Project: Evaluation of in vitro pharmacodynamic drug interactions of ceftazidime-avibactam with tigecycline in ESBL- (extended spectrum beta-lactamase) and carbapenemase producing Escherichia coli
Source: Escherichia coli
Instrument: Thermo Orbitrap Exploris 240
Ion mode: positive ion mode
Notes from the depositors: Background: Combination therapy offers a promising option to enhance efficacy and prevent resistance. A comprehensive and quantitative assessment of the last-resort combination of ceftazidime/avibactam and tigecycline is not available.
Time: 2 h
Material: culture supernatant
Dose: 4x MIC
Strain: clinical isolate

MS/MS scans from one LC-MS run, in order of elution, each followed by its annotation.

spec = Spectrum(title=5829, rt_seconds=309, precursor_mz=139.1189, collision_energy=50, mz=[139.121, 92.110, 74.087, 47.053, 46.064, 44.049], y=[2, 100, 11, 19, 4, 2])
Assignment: Unknown.

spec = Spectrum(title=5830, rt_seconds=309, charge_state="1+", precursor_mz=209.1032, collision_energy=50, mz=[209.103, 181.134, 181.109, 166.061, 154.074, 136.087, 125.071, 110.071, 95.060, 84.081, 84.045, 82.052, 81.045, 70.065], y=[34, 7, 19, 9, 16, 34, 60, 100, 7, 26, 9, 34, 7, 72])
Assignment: Ion formula C9H13N4O2+; adduct and structure open.
Peaks:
- 209.103 C9H13N4O2+ (precursor)
- 181.109 C8H13N4O+ (loss of CO)
- 166.061 C7H8N3O2+ (loss of C2H5N)
- 154.074 C7H10N2O2+•
- 136.087 C7H10N3+ (loss of C2H3NO2)
- 125.071 C6H9N2O+ (loss of C3H4N2O)
- 110.071 C5H8N3+ (loss of C4H5NO2)
- 95.060 C5H7N2+
- 84.081 C5H10N+
- 84.045 C4H6NO+
- 81.045 C4H5N2+
- 70.065 C4H8N+

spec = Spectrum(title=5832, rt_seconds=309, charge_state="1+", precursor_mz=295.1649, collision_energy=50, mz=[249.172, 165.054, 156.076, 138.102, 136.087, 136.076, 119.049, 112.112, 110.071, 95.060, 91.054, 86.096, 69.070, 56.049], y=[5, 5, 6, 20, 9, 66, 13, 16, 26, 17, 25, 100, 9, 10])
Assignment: [M+H]+ of C15H22N2O4: H-Leu-Tyr-OH, CC(C)CC(N)C(=O)NC(Cc1ccc(O)cc1)C(=O)O, or an isomer much like it.
Peaks:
- 165.054 C9H9O3+
- 136.076 C8H10NO+
- 119.049 C8H7O+
- 112.112 C7H14N+
- 95.060 C5H7N2+
- 91.054 C7H7+
- 86.096 C5H12N+
- 69.070 C5H9+
- 56.049 C3H6N+
Ranked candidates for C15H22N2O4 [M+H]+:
- 0.29 H-Leu-Tyr-OH, CC(C)CC(N)C(=O)NC(Cc1ccc(O)cc1)C(=O)O
- 0.14 Ile-Tyr, CCC(C)C(N)C(=O)NC(Cc1ccc(O)cc1)C(=O)O
- 0.57 none of these

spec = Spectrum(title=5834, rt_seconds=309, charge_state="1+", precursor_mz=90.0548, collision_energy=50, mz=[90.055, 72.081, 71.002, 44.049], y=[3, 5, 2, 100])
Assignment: Ion formula C3H8NO2+; adduct and structure open. Possibly formed in the source.
Peaks:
- 90.055 C3H8NO2+ (precursor)
- 44.049 C2H6N+ (loss of CH2O2)

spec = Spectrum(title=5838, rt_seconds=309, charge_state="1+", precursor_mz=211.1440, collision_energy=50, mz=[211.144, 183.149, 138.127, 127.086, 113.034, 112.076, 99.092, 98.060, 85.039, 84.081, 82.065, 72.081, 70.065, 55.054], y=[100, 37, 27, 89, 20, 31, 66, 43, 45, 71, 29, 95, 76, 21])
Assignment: C11H19N2O2+; most likely C11H18N2O2 as [M+H]+. No structure assigned.
Peaks:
- 211.144 C11H19N2O2+ (precursor)
- 183.149 C10H19N2O+ (loss of CO)
- 138.127 C9H16N+ (loss of C2H3NO2)
- 127.086 C6H11N2O+ (loss of C5H8O)
- 113.034 C4H5N2O2+ (loss of C7H14)
- 112.076 C6H10NO+ (loss of C5H9NO)
- 99.092 C5H11N2+
- 98.060 C5H8NO+
- 85.039 C3H5N2O+
- 84.081 C5H10N+
- 82.065 C5H8N+
- 72.081 C4H10N+
- 70.065 C4H8N+
- 55.054 C4H7+

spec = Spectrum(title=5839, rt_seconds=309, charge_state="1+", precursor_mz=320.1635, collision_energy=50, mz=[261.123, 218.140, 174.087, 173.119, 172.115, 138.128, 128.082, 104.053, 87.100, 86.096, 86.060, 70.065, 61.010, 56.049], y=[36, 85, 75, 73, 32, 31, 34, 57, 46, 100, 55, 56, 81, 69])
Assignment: C13H26N3O4S+; most likely C13H25N3O4S as [M+H]+. No structure assigned.
Peaks:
- 174.087 C6H12N3O3+
- 173.119 C12H15N+•
- 172.115 C9H18NS+
- 138.128 C9H16N+
- 128.082 C5H10N3O+
- 104.053 C4H10NS+
- 86.096 C5H12N+
- 86.060 C4H8NO+
- 70.065 C4H8N+
- 61.010 C2H5S+
- 56.049 C3H6N+

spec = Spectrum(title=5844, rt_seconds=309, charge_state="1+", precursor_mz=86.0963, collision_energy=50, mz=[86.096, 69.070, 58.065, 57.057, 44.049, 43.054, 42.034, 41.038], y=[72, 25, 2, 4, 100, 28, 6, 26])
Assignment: Ion formula C5H12N+; adduct and structure open.
Peaks:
- 86.096 C5H12N+ (precursor)
- 69.070 C5H9+ (loss of NH3)
- 44.049 C2H6N+ (loss of C3H6)
- 43.054 C3H7+ (loss of C2H5N)
- 42.034 C2H4N+ (loss of C3H8)
- 41.038 C3H5+ (loss of C2H7N)

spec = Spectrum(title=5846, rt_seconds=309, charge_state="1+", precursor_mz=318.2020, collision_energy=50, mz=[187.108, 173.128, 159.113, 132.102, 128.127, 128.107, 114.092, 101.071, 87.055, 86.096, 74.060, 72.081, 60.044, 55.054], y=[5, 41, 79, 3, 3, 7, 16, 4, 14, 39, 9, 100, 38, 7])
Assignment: C14H28N3O5+; most likely C14H27N3O5 as [M+H]+. No structure assigned.
Peaks:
- 187.108 C8H15N2O3+
- 173.128 C8H17N2O2+
- 159.113 C7H15N2O2+
- 128.107 C7H14NO+
- 114.092 C6H12NO+
- 87.055 C3H7N2O+
- 86.096 C5H12N+
- 74.060 C3H8NO+
- 72.081 C4H10N+
- 60.044 C2H6NO+
- 55.054 C4H7+
Ranked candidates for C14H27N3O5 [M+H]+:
- 0.12 Ser-Val-Leu, CC(C)CC(NC(=O)C(NC(=O)C(N)CO)C(C)C)C(=O)O
- 0.06 Ser-Leu-Val, CC(C)CC(NC(=O)C(N)CO)C(=O)NC(C(=O)O)C(C)C
- 0.04 Ser-Val-Ile, CCC(C)C(NC(=O)C(NC(=O)C(N)CO)C(C)C)C(=O)O
- 0.78 none of these

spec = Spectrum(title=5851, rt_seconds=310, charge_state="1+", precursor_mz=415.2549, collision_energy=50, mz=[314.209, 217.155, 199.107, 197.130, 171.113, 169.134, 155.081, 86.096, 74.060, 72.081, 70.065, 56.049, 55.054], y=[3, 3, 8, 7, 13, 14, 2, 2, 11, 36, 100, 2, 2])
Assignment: C19H35N4O6+; most likely C19H34N4O6 as [M+H]+. No structure assigned. Class: Polypeptides.
Peaks:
- 199.107 C9H15N2O3+
- 171.113 C8H15N2O2+
- 169.134 C9H17N2O+
- 74.060 C3H8NO+
- 72.081 C4H10N+
- 70.065 C4H8N+
Ranked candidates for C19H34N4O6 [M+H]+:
- 0.21 CC(C)C(NC(=O)C(NC(=O)C1CCCN1C(=O)C(N)C(C)O)C(C)C)C(=O)O (in silico)
- 0.79 none of these

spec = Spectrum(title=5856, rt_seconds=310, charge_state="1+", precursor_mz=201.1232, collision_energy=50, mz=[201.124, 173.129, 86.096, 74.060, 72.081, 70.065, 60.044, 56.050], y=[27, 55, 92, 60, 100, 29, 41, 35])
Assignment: Ion formula C9H17N2O3+; adduct and structure open.
Peaks:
- 201.124 C9H17N2O3+ (precursor)
- 173.129 C8H17N2O2+ (loss of CO)
- 86.096 C5H12N+
- 74.060 C3H8NO+
- 72.081 C4H10N+
- 70.065 C4H8N+
- 60.044 C2H6NO+
- 56.050 C3H6N+

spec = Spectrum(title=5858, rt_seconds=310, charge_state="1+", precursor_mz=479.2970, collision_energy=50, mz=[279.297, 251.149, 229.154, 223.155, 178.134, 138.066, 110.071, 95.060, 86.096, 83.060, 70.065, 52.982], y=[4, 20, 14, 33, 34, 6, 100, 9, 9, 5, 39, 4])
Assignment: C23H39N6O5+; most likely C23H38N6O5 as [M+H]+. No structure assigned.
Peaks:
- 251.149 C12H19N4O2+
- 229.154 C11H21N2O3+
- 223.155 C11H19N4O+
- 178.134 C10H16N3+
- 138.066 C6H8N3O+
- 110.071 C5H8N3+
- 95.060 C5H7N2+
- 86.096 C5H12N+
- 83.060 C4H7N2+
- 70.065 C4H8N+
Ranked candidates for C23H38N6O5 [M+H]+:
- 0.08 CC(C)CC(NC(=O)C1CCCN1C(=O)C(CC(C)C)NC(=O)C(N)Cc1cnc[nH]1)C(=O)O (in silico)
- 0.03 CCC(C)C(NC(=O)C1CCCN1C(=O)C(NC(=O)C(N)Cc1cnc[nH]1)C(C)CC)C(=O)O (in silico)
- 0.03 CCC(C)C(NC(=O)C1CCCN1C(=O)C(CC(C)C)NC(=O)C(N)Cc1cnc[nH]1)C(=O)O (in silico)
- 0.03 CCC(C)C(NC(=O)C(N)Cc1cnc[nH]1)C(=O)N1CCCC1C(=O)NC(CC(C)C)C(=O)O (in silico)
- 0.83 none of these

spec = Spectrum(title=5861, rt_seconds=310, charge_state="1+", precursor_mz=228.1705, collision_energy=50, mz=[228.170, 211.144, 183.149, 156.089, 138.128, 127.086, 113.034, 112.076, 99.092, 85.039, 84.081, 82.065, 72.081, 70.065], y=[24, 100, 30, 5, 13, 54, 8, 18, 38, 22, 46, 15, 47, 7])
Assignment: Ion formula C11H22N3O2+; adduct and structure open.
Peaks:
- 228.170 C11H22N3O2+ (precursor)
- 211.144 C11H19N2O2+ (loss of NH3)
- 183.149 C10H19N2O+ (loss of CH3NO)
- 138.128 C9H16N+ (loss of C2H6N2O2)
- 127.086 C6H11N2O+
- 113.034 C4H5N2O2+
- 112.076 C6H10NO+
- 99.092 C5H11N2+
- 85.039 C3H5N2O+
- 84.081 C5H10N+
- 82.065 C5H8N+
- 72.081 C4H10N+
- 70.065 C4H8N+
Ranked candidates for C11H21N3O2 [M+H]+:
- 0.10 3-(4-aminobutyl)-6-propan-2-ylpiperazine-2,5-dione, CC(C)C1NC(=O)C(CCCCN)NC1=O (in silico)
- 0.90 none of these

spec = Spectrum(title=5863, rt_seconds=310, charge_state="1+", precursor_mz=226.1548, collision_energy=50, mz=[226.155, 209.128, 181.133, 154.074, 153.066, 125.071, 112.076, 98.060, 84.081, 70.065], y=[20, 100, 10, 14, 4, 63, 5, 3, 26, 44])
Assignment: C11H20N3O2+; most likely C11H19N3O2 as [M+H]+. No structure assigned. Class: Carboxylic acids and derivatives.
Peaks:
- 226.155 C11H20N3O2+ (precursor)
- 209.128 C11H17N2O2+ (loss of NH3)
- 181.133 C10H17N2O+ (loss of CH3NO)
- 154.074 C7H10N2O2+•
- 153.066 C7H9N2O2+ (loss of C4H11N)
- 125.071 C6H9N2O+
- 112.076 C6H10NO+
- 84.081 C5H10N+
- 70.065 C4H8N+
Ranked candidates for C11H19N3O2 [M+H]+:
- 0.30 NCCCCC1NC(=O)C2CCCN2C1=O
- 0.70 none of these

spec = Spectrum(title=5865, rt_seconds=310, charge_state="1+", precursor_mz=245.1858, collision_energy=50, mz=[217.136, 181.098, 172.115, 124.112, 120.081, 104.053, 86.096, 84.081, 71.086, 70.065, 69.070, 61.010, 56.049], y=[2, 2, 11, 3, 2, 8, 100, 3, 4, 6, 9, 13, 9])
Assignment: C12H25N2O3+; most likely C12H24N2O3 as [M+H]+. No structure assigned.
Peaks:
- 86.096 C5H12N+
- 70.065 C4H8N+
- 69.070 C5H9+
- 56.049 C3H6N+

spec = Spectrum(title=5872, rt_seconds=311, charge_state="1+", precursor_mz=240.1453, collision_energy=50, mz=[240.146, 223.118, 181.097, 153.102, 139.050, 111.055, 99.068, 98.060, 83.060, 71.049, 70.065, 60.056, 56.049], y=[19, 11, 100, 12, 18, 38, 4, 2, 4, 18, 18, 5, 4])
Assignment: C10H18N5O2+; most likely C10H17N5O2 as [M+H]+. No structure assigned.
Peaks:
- 240.146 C10H18N5O2+ (precursor)
- 223.118 C10H15N4O2+ (loss of NH3)
- 181.097 C9H13N2O2+ (loss of CH5N3)
- 153.102 C8H13N2O+ (loss of C2H5N3O)
- 139.050 C6H7N2O2+
- 111.055 C5H7N2O+
- 71.049 C4H7O+
- 70.065 C4H8N+
- 56.049 C3H6N+

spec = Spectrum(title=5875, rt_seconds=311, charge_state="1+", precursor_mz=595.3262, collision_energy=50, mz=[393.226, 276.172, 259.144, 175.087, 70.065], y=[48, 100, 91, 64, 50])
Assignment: Unassigned.

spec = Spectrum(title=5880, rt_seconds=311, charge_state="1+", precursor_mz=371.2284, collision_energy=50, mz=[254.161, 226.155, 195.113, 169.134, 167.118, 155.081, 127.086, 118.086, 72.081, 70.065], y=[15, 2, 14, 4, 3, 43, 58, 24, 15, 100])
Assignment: C17H31N4O5+; most likely C17H30N4O5 as [M+H]+. No structure assigned.
Peaks:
- 254.161 C13H22N2O3+•
- 195.113 C10H15N2O2+
- 155.081 C7H11N2O2+
- 127.086 C6H11N2O+
- 118.086 C5H12NO2+
- 72.081 C4H10N+
- 70.065 C4H8N+
Ranked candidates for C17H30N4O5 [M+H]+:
- 0.22 CC(C)C(NC(=O)C(NC(=O)C1CCCN1C(=O)CN)C(C)C)C(=O)O (in silico)
- 0.78 none of these

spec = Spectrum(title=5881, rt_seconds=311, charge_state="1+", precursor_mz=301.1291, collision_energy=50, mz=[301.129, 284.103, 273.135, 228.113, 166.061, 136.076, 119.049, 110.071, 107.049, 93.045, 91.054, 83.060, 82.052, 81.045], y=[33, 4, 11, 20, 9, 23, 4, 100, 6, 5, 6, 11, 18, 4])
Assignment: C15H17N4O3+; most likely C15H16N4O3 as [M+H]+. No structure assigned.
Peaks:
- 301.129 C15H17N4O3+ (precursor)
- 284.103 C15H14N3O3+ (loss of NH3)
- 273.135 C14H17N4O2+ (loss of CO)
- 228.113 C13H14N3O+ (loss of C2H3NO2)
- 166.061 C7H8N3O2+
- 136.076 C8H10NO+
- 119.049 C8H7O+
- 110.071 C5H8N3+
- 107.049 C7H7O+
- 93.045 C5H5N2+
- 91.054 C7H7+
- 83.060 C4H7N2+
- 81.045 C4H5N2+
Ranked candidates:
- 0.19 O=C1NC(Cc2cnc[nH]2)C(=O)NC1Cc1ccc(O)cc1 as [M+H]+ (in silico)
- 0.05 YH dipeptide, NC(Cc1ccc(O)cc1)C(=O)NC(Cc1cnc[nH]1)C(=O)O as [M+H-H2O]+
- 0.76 none of these

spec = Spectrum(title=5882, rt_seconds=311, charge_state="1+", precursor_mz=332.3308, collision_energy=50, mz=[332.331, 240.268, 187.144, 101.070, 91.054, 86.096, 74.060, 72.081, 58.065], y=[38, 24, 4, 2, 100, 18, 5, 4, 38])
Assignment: Ion formula C23H42N+; adduct and structure open.
Peaks:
- 332.331 C23H42N+ (precursor)
- 240.268 C16H34N+ (loss of C7H8)
- 91.054 C7H7+
- 86.096 C5H12N+
- 58.065 C3H8N+

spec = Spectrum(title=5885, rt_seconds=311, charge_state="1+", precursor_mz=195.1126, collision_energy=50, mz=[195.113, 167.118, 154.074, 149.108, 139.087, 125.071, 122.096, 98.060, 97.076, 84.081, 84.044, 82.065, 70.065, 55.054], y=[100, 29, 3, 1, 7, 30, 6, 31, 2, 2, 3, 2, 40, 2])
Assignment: Ion formula C10H15N2O2+; adduct and structure open.
Peaks:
- 195.113 C10H15N2O2+ (precursor)
- 167.118 C9H15N2O+ (loss of CO)
- 139.087 C7H11N2O+ (loss of C3H4O)
- 125.071 C6H9N2O+ (loss of C4H6O)
- 122.096 C8H12N+ (loss of C2H3NO2)
- 98.060 C5H8NO+ (loss of C5H7NO)
- 97.076 C5H9N2+ (loss of C5H6O2)
- 84.081 C5H10N+
- 84.044 C4H6NO+
- 82.065 C5H8N+
- 70.065 C4H8N+
- 55.054 C4H7+

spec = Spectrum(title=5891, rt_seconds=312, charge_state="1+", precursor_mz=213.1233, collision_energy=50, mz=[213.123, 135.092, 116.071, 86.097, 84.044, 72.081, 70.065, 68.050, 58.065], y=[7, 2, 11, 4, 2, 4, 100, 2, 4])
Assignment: Ion formula C10H17N2O3+; adduct and structure open. Possibly formed in the source.
Peaks:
- 213.123 C10H17N2O3+ (precursor)
- 116.071 C5H10NO2+ (loss of C5H7NO)
- 86.097 C5H12N+
- 72.081 C4H10N+
- 70.065 C4H8N+

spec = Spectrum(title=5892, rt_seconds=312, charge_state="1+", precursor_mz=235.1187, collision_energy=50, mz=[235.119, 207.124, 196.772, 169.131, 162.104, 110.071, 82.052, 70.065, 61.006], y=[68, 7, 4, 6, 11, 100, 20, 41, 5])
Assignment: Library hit: Cyclo(his-pro); C11H14N4O2; [M+H]+; O=C1NC(Cc2cnc[nH]2)C(=O)N2CCCC12.
Peaks:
- 235.119 C11H15N4O2+ (precursor)
- 207.124 C10H15N4O+ (loss of CO)
- 110.071 C5H8N3+
- 70.065 C4H8N+

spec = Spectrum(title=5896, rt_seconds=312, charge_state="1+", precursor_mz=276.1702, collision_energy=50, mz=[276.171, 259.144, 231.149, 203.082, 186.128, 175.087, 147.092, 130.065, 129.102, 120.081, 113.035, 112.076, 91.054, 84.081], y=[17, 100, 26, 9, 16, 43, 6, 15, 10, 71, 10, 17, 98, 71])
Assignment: Ion formula C15H22N3O2+; adduct and structure open.
Peaks:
- 276.171 C15H22N3O2+ (precursor)
- 259.144 C15H19N2O2+ (loss of NH3)
- 231.149 C14H19N2O+ (loss of CH3NO)
- 203.082 C11H11N2O2+ (loss of C4H11N)
- 186.128 C13H16N+ (loss of C2H6N2O2)
- 175.087 C10H11N2O+
- 147.092 C9H11N2+
- 130.065 C9H8N+
- 129.102 C6H13N2O+
- 120.081 C8H10N+
- 113.035 C4H5N2O2+
- 112.076 C6H10NO+
- 91.054 C7H7+
- 84.081 C5H10N+

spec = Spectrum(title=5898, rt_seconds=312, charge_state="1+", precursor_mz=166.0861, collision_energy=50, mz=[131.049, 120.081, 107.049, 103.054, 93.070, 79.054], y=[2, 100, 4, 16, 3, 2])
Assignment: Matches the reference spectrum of Phenylalanine. Formula C9H11NO2, ion [M+H]+, structure NC(Cc1ccccc1)C(=O)O.
Peaks:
- 131.049 C9H7O+ (loss of H2O + NH3)
- 120.081 C8H10N+ (loss of CH2O2)
- 107.049 C7H7O+ (loss of C2H5NO)
- 103.054 C8H7+ (loss of CH5NO2)
- 93.070 C7H9+ (loss of C2H3NO2)
- 79.054 C6H7+ (loss of C3H5NO2)

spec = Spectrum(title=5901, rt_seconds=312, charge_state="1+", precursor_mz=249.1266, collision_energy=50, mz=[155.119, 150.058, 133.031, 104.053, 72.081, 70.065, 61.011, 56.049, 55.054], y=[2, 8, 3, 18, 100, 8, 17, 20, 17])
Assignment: Level 3: C10H20N2O3S | [M+H]+ | CSCCC(NC(=O)C(N)C(C)C)C(=O)O or isomer.
Peaks:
- 150.058 C5H12NO2S+ (loss of C5H9NO)
- 133.031 C5H9O2S+
- 104.053 C4H10NS+
- 72.081 C4H10N+
- 70.065 C4H8N+
- 56.049 C3H6N+
- 55.054 C4H7+

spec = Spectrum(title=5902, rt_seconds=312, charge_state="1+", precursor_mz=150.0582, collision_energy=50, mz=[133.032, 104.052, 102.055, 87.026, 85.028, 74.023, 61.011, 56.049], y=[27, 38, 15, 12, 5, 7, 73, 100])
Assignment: Neutral formula C5H11NO2S ([M+H]+); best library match Methionine, SMILES CSCCC(N)C(=O)O.
Peaks:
- 133.032 C5H9O2S+ (loss of NH3)
- 104.052 C4H10NS+ (loss of CH2O2)
- 102.055 C4H8NO2+ (loss of CH4S)
- 87.026 C4H7S+ (loss of CH5NO2)
- 85.028 C4H5O2+ (loss of CH7NS)
- 74.023 C2H4NO2+ (loss of C3H8S)
- 61.011 C2H5S+ (loss of C3H7NO2)
- 56.049 C3H6N+ (loss of C2H6O2S)

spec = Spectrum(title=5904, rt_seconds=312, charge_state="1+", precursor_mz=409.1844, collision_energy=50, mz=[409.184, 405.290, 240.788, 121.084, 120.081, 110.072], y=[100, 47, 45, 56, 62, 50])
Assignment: C17H30KN4O5+; most likely C17H30N4O5 as [M+K]+. No structure assigned. Class: Polypeptides. This ion alone may not settle the call.
Peaks:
- 409.184 C17H30KN4O5+ (precursor)
- 120.081 C8H10N+

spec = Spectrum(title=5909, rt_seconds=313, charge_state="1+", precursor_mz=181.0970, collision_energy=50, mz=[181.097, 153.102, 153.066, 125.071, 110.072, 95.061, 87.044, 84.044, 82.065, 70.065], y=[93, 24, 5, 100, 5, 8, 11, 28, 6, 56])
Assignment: Ion formula C9H13N2O2+; adduct and structure open.
Peaks:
- 181.097 C9H13N2O2+ (precursor)
- 153.102 C8H13N2O+ (loss of CO)
- 153.066 C7H9N2O2+ (loss of C2H4)
- 125.071 C6H9N2O+ (loss of C3H4O)
- 95.061 C5H7N2+ (loss of C4H6O2)
- 87.044 C4H7O2+ (loss of C5H6N2)
- 84.044 C4H6NO+ (loss of C5H7NO)
- 82.065 C5H8N+ (loss of C4H5NO2)
- 70.065 C4H8N+

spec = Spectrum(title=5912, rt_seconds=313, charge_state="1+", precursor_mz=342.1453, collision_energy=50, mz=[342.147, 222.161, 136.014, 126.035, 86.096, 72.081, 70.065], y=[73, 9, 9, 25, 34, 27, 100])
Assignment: C13H25N3NaO4S+; most likely C13H25N3O4S as [M+Na]+. No structure assigned. Class: Carboxylic acids and derivatives. This ion alone may not settle the call.
Peaks:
- 342.147 C13H25N3NaO4S+ (precursor)
- 126.035 C4H9NNaS+
- 86.096 C5H12N+
- 72.081 C4H10N+
- 70.065 C4H8N+

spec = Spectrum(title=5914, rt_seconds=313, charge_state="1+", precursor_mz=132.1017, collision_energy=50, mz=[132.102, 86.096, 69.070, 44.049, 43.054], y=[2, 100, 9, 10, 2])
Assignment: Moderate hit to Leucine, CC(C)CC(N)C(=O)O; C6H13NO2 as [M+H]+. The formula is firmer than the structure. The spectrum does not separate it from Norleucine (CCCCC(N)C(=O)O).
Peaks:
- 132.102 C6H14NO2+ (precursor)
- 86.096 C5H12N+ (loss of CH2O2)
- 69.070 C5H9+ (loss of CH5NO2)
- 44.049 C2H6N+ (loss of C4H8O2)
- 43.054 C3H7+ (loss of C3H7NO2)
